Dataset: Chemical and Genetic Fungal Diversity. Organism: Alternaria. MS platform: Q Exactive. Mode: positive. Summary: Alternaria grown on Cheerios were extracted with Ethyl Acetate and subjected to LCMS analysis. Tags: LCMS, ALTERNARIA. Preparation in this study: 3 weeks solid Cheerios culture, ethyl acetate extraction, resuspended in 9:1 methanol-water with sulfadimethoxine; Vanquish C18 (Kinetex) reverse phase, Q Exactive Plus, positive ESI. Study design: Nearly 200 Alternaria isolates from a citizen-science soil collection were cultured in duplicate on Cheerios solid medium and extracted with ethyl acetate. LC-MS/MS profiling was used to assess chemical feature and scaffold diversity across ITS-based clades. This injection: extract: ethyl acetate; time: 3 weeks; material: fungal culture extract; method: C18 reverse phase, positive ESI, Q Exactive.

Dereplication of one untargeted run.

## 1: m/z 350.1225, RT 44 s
55.0181/8 = C3H3O+
67.0543/5 = C5H7+
71.0491/6 = C4H7O+
81.0335/3 = C5H5O+
85.0283/3 = C4H5O2+
85.0647/5 = C5H9O+
95.0490/12 = C6H7O+
99.0439/8 = C5H7O2+
113.0594/5 = C6H9O2+
121.0647/4 = C8H9O+
123.0439/4 = C7H7O2+
124.0392/21 = C6H6NO2+
125.0594/3 = C7H9O2+
150.0546/4 = C8H8NO2+
151.0729/4
196.0603/5 = C9H10NO4+
318.0968/4 = C16H16NO6+ (loss of CH4O)
350.1226/100 = precursor
Best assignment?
Tentative composition C17H20NO7+. (p = 0.63)

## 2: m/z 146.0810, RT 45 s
55.0545/9 = C4H7+ (loss of C2H5NO3)
56.9650/4
72.0807/78 = C4H10N+ (loss of C2H2O3)
86.0963/27
91.0541/10
99.0438/4
100.0756/100 = C5H10NO+ (loss of CH2O2)
100.1120/8
101.0788/4
105.0697/4
115.0540/4
117.0696/12
118.0650/35
118.0863/3
119.0852/6
122.0192/9
128.0493/17
139.0728/3
What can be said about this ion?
C6H12NO3+; most likely C6H11NO3 as [M+H]+. No structure assigned. Likely class: Carboxylic acids and derivatives. (p = 0.97).
Structure candidates for C6H11NO3 [M+H]+, most likely first: 0.48 2-formamido-3-methylbutanoic acid, CC(C)C(NC=O)C(=O)O; 0.52 something else

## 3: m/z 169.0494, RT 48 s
67.0542/5 = C5H7+
79.0541/21 = C6H7+ (loss of C2H2O4)
81.0334/9 = C5H5O+ (loss of C3H4O3)
81.0698/5 = C6H9+ (loss of C2O4)
95.0490/14 = C6H7O+ (loss of C2H2O3)
107.0490/5 = C7H7O+ (loss of CH2O3)
109.0283/24 = C6H5O2+ (loss of C2H4O2)
109.0646/6
110.0599/12
123.0439/36 = C7H7O2+ (loss of CH2O2)
127.0388/7 = C6H7O3+ (loss of C2H2O)
128.9505/7
133.0280/6 = C8H5O2+ (loss of 2 H2O)
146.9612/8
151.0387/17 = C8H7O3+ (loss of H2O)
151.0745/5
152.0703/10
169.0492/100 = precursor
Best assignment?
C8H9O4+; most likely C8H8O4 as [M+H]+. No structure assigned. (p = 0.80).
Structure candidates for C8H8O4 [M+H]+, most likely first: 0.09 Norcantharidin, O=C1OC(=O)C2C3CCC(O3)C12; 0.04 5,7,9-trioxatricyclo[6.3.0.02,6]undec-10-en-4-one, O=C1CC2C(O1)OC1OC=CC12; 0.87 something else

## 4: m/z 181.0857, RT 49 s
55.0181/5 = C3H3O+
79.0541/8 = C6H7+
91.0541/7 = C7H7+ (loss of C3H6O3)
93.0698/23 = C7H9+ (loss of C3H4O3)
95.0490/13 = C6H7O+ (loss of C4H6O2)
97.0283/7 = C5H5O2+ (loss of C5H8O)
97.0647/12 = C6H9O+ (loss of C4H4O2)
107.0489/5 = C7H7O+ (loss of C3H6O2)
107.0853/7 = C8H11+ (loss of C2H2O3)
117.0697/7 = C9H9+ (loss of CH2O2 + H2O)
121.0646/100 = C8H9O+ (loss of C2H4O2)
122.0677/6
135.0804/32 = C9H11O+ (loss of CH2O2)
139.0388/7 = C7H7O3+ (loss of C3H6)
139.0750/7 = C8H11O2+ (loss of C2H2O)
163.0747/13 = C10H11O2+ (loss of H2O)
163.0865/6
181.0851/34 = precursor
Identity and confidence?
Composition C10H13O3+; not identified further. (p = 1.00)

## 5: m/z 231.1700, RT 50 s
55.0545/4 = C4H7+
57.0337/11 = C3H5O+
59.0493/4
71.0491/9 = C4H7O+
72.0807/100 = C4H10N+
86.0963/65 = C5H12N+
87.0995/3
97.0282/3
99.0075/4
99.0439/21 = C5H7O2+
117.0544/19 = C5H9O3+
121.0282/17 = C7H5O2+
132.1017/9 = C6H14NO2+ (loss of C5H9NO)
139.0388/10
155.0336/7
179.0700/5
185.1647/5 = C10H21N2O+ (loss of CH2O2)
231.1700/12 = precursor
Best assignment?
C11H23N2O3+; most likely C11H22N2O3 as [M+H]+. No structure assigned. Likely class: Carboxylic acids and derivatives. (p = 1.00)

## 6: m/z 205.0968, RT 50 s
69.0335/5
81.0334/4
85.0283/10
97.0283/4
99.0439/4
109.0283/5
127.0388/6
132.0806/3 = C9H10N+ (loss of C2H3NO2)
144.0806/8 = C10H10N+ (loss of CH3NO2)
145.1009/4
146.0598/48 = C9H8NO+ (loss of C2H5NO)
147.0633/3
158.0810/6
159.0922/6 = C10H11N2+ (loss of CH2O2)
169.0493/2
188.0346/14
188.0703/100 = C11H10NO2+ (loss of NH3)
189.0740/7
What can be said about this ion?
Formula C11H12N2O2, ion [M+H]+. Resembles Tryptophan ([nH]1cc(CC(N)C(=O)O)c2ccccc12) but not peak for peak; possibly an isomer. Ambiguous: O=C(O)CNCc1c[nH]c2ccccc12 fits too. Class: Organoheterocyclic compounds / Indoles and derivatives.

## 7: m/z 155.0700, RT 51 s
67.0542/3
71.0491/2
72.9370/2
81.0333/2
81.0697/3
85.0646/1
95.0490/100 = C6H7O+ (loss of C2H4O2)
96.0522/4
109.0282/8 = C6H5O2+ (loss of C2H6O)
109.0646/7 = C7H9O+ (loss of CH2O2)
113.0595/9 = C6H9O2+ (loss of C2H2O)
113.9635/5
127.0387/6 = C6H7O3+ (loss of C2H4)
131.9740/3
137.0231/11
137.0594/3
155.0699/12 = precursor
What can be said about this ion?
Composition C8H11O3+; not identified further. (p = 0.99)

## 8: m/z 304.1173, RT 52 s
55.0545/2
57.0701/4 = C4H9+
67.0543/11 = C5H7+
79.0541/4 = C6H7+
83.0854/2
85.0647/100 = C5H9O+
86.0679/3
95.0490/12 = C6H7O+
97.0283/9 = C5H5O2+
107.0490/4 = C7H7O+
113.0595/21 = C6H9O2+
119.0490/2
124.0391/7 = C6H6NO2+
135.0439/4
136.0517/3
139.0388/8 = C7H7O3+
153.0544/3
304.1173/20 = precursor
Identity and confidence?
Composition C16H18NO5+; not identified further. This ion alone may not settle the call. (p = 0.93)

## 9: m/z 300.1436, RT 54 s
69.0699/6 = C5H9+
81.0335/6 = C5H5O+
86.0598/17 = C4H8NO+
87.0440/21 = C4H7O2+
95.0492/8 = C6H7O+
97.0283/9 = C5H5O2+
98.0599/34 = C5H8NO+
99.0439/8 = C5H7O2+
100.0756/17 = C5H10NO+
104.0704/21 = C4H10NO2+
116.0704/25 = C5H10NO2+
168.1016/37 = C9H14NO2+
179.0701/7 = C10H11O3+
186.1122/100 = C9H16NO3+
253.0721/8
254.0639/7
259.0584/12
300.1434/89 = precursor
Best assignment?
Composition C14H22NO6+; not identified further. (p = 0.93)

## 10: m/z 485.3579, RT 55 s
81.0699/2
84.0807/7 = C5H10N+
102.0912/92 = C5H12NO+
103.0947/2
123.1166/7 = C9H15+
128.1068/6 = C7H14NO+
162.0756/3
184.1693/50 = C11H22NO+
185.1725/3
202.1070/9 = C9H16NO4+
302.1955/11 = C15H28NO5+
303.1993/1
324.2167/2
345.2374/3
385.2687/11 = C20H37N2O5+
386.2731/2
454.1685/1
485.3577/100 = precursor
Identity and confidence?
C26H49N2O6+; most likely C26H48N2O6 as [M+H]+. No structure assigned. Likely class: Piperidines. (p = 0.98).
Structure candidates for C26H48N2O6 [M+H]+, most likely first: 0.49 CC1(C)CC(OC(=O)CCC(=O)OC2CC(C)(C)N(CCO)C(C)(C)C2)CC(C)(C)N1CCO; 0.05 CCON1C(C)(C)CC(OC(=O)CCC(=O)OC2CC(C)(C)N(OCC)C(C)(C)C2)CC1(C)C; 0.46 something else

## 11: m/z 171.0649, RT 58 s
69.0335/7 = C4H5O+
72.0443/6
79.0541/6 = C6H7+ (loss of C2H4O4)
83.0490/14 = C5H7O+ (loss of C3H4O3)
85.0283/24 = C4H5O2+ (loss of C4H6O2)
86.0963/6
89.0708/11
97.0647/10 = C6H9O+ (loss of C2H2O3)
107.0490/5 = C7H7O+ (loss of CH2O2 + H2O)
111.0439/100 = C6H7O2+ (loss of C2H4O2)
113.0231/23 = C5H5O3+ (loss of C3H6O)
125.0595/30 = C7H9O2+ (loss of CH2O2)
126.0911/7
130.9662/6
135.0439/5 = C8H7O2+ (loss of 2 H2O)
148.9767/20
153.0544/23 = C8H9O3+ (loss of H2O)
171.0650/47 = precursor
Best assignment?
C8H11O4+; most likely C8H10O4 as [M+H]+. No structure assigned. (p = 0.81)

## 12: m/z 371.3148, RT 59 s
55.0544/9 = C4H7+
57.0701/18 = C4H9+
71.0855/24 = C5H11+
83.0490/5
97.1011/15
101.0596/46 = C5H9O2+
111.0439/40 = C6H7O2+
123.0803/5
129.0544/76 = C6H9O3+
141.0653/5
147.0650/100 = C6H11O4+
148.0683/3
161.0919/3
165.1273/4
282.1687/4
300.1809/3
328.1145/8
335.1966/4
Identity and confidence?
Formula C22H42O4, ion [M+H]+. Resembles Di(2-ethylhexyl) adipate (CCC(CCCC)COC(=O)CCCCC(=O)OCC(CC)CCCC) but not peak for peak; possibly an isomer.

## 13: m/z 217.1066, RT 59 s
95.0490/27 = C6H7O+
101.0596/22 = C5H9O2+
104.0527/25
111.0439/16 = C6H7O2+
113.0595/28 = C6H9O2+
115.0751/21 = C6H11O2+
121.0646/34 = C8H9O+ (loss of C2H8O4)
132.0476/49
135.0802/31 = C9H11O+ (loss of CH6O4)
137.0595/35 = C8H9O2+ (loss of C2H8O3)
139.0751/24 = C8H11O2+ (loss of C2H6O3)
153.0907/44 = C9H13O2+ (loss of CH2O2 + H2O)
155.0700/17 = C8H11O3+ (loss of C2H6O2)
156.0650/25
176.9716/16
181.0857/100 = C10H13O3+ (loss of 2 H2O)
190.0528/22
200.0371/18
What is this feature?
C10H17O5+; most likely C10H16O5 as [M+H]+. No structure assigned. (p = 0.96)

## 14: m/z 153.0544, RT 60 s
65.0386/5 = C5H5+ (loss of C3H4O3)
67.0542/4 = C5H7+ (loss of C3H2O3)
79.0541/6 = C6H7+ (loss of C2H2O3)
83.0490/4
85.0283/5 = C4H5O2+ (loss of C4H4O)
93.0334/6 = C6H5O+ (loss of C2H4O2)
97.0647/8 = C6H9O+ (loss of C2O2)
107.0490/10 = C7H7O+ (loss of CH2O2)
107.0853/5
110.0599/4
111.0439/13 = C6H7O2+ (loss of C2H2O)
121.0282/100 = C7H5O2+ (loss of CH4O)
122.0315/5
125.0595/10 = C7H9O2+ (loss of CO)
135.0439/5 = C8H7O2+ (loss of H2O)
135.0915/4
136.0390/4
153.0544/22 = precursor
What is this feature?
Composition C8H9O3+; not identified further. (p = 1.00) Co-elutes with 11, which gives this ion as a fragment: possibly formed in the source.

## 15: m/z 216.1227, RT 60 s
57.0337/31 = C3H5O+
81.0334/100 = C5H5O+
95.0490/60 = C6H7O+
97.0647/35 = C6H9O+
99.0439/33 = C5H7O2+
101.0232/48 = C4H5O3+
109.0646/27 = C7H9O+
113.0595/41 = C6H9O2+
115.0752/43 = C6H11O2+
125.0231/83
135.0802/27 = C9H11O+ (loss of CH7NO3)
137.0595/57 = C8H9O2+ (loss of C2H9NO2)
141.0544/83 = C7H9O3+ (loss of C3H9NO)
151.0750/71 = C9H11O2+ (loss of CH7NO2)
153.0905/41 = C9H13O2+ (loss of CH5NO2)
179.0700/84
181.0856/77 = C10H13O3+ (loss of H2O + NH3)
197.0806/62
Which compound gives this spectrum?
C10H18NO4+; most likely C10H14O4 as [M+NH4]+. No structure assigned. (p = 0.99)

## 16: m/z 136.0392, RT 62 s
53.0388/8 = C4H5+ (loss of C3HNO2)
55.0181/3 = C3H3O+ (loss of C4H3NO)
79.0541/7
80.0493/13 = C5H6N+ (loss of C2O2)
81.0333/4 = C5H5O+ (loss of C2HNO)
81.0697/8
91.0541/8
94.0285/3 = C5H4NO+ (loss of C2H2O)
95.0489/9
107.0490/4
108.0442/31 = C6H6NO+ (loss of CO)
109.0282/39 = C6H5O2+ (loss of HCN)
109.0646/6
119.0489/6
123.0313/3
126.0548/3
127.0387/36
136.0391/100 = precursor
Best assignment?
Composition C7H6NO2+; not identified further. (p = 0.98)

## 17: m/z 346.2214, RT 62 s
62.0602/5 = C2H8NO+
81.0698/5 = C6H9+
84.0807/3
86.0598/2
95.0490/2
95.0854/2
102.0912/100 = C5H12NO+
103.0944/3
109.1010/2
123.0439/2
123.1166/20 = C9H15+
128.1069/4
145.0493/5 = C6H9O4+
173.0118/2
184.1690/2
257.0331/1
329.2108/2
346.2216/61 = precursor
Which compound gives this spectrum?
C17H32NO6+; most likely C17H31NO6 as [M+H]+. No structure assigned. (p = 0.99).
Structure candidates for C17H31NO6 [M+H]+, most likely first: 0.16 CC1(C)CC(OC(=O)CCC(=O)OCCO)CC(C)(C)N1CCO (in silico); 0.05 CC1(C)CC(OCCOC(=O)CCC(=O)O)CC(C)(C)N1CCO (in silico); 0.79 something else

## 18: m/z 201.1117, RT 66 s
79.0541/21 = C6H7+
81.0697/21 = C6H9+
85.0283/14 = C4H5O2+
93.0697/24 = C7H9+
95.0854/12 = C7H11+
97.0647/11 = C6H9O+
109.1010/18 = C8H13+ (loss of C2H4O4)
119.0854/27 = C9H11+ (loss of CH6O4)
121.0646/11 = C8H9O+ (loss of C2H8O3)
121.1009/13
123.0802/15 = C8H11O+ (loss of C2H6O3)
131.9740/10
137.0959/37 = C9H13O+ (loss of CH2O2 + H2O)
139.0752/10 = C8H11O2+ (loss of C2H6O2)
147.0802/27 = C10H11O+ (loss of 3 H2O)
165.0907/100 = C10H13O2+ (loss of 2 H2O)
183.1017/59 = C10H15O3+ (loss of H2O)
201.1114/40 = precursor
Identity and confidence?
Composition C10H17O4+; not identified further. (p = 1.00)

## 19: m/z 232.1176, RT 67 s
57.0337/12 = C3H5O+
71.0491/10 = C4H7O+
72.0807/100
81.0334/8 = C5H5O+
95.0490/13 = C6H7O+
97.0647/8 = C6H9O+
99.0439/21 = C5H7O2+
101.0232/9 = C4H5O3+
109.0646/7 = C7H9O+
117.0544/19 = C5H9O3+
121.0282/15 = C7H5O2+
137.0595/14 = C8H9O2+ (loss of C2H9NO3)
139.0388/8 = C7H7O3+ (loss of C3H11NO2)
141.0543/10 = C7H9O3+ (loss of C3H9NO2)
151.0751/41 = C9H11O2+ (loss of CH7NO3)
155.0336/7 = C7H7O4+ (loss of C3H11NO)
179.0700/73 = C10H11O3+ (loss of 2 H2O + NH3)
197.0806/8 = C10H13O4+ (loss of H2O + NH3)
Best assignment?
Composition C10H18NO5+; not identified further. (p = 1.00)

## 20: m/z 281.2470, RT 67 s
55.0545/33 = C4H7+
57.0701/35 = C4H9+
67.0542/28 = C5H7+
69.0698/91 = C5H9+
81.0698/59 = C6H9+
83.0854/95 = C6H11+
95.0853/68 = C7H11+
97.1010/100 = C7H13+
109.1010/44 = C8H13+
111.1166/51 = C8H15+
121.1010/28
123.1165/26 = C9H15+
133.1010/35 = C10H13+
135.1165/26 = C10H15+
147.1164/34 = C11H15+
161.1319/27
245.2258/74 = C18H29+ (loss of 2 H2O)
263.2365/64 = C18H31O+ (loss of H2O)
Best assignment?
Composition C18H33O2+; not identified further. Likely class: Fatty Acyls. (p = 1.00)
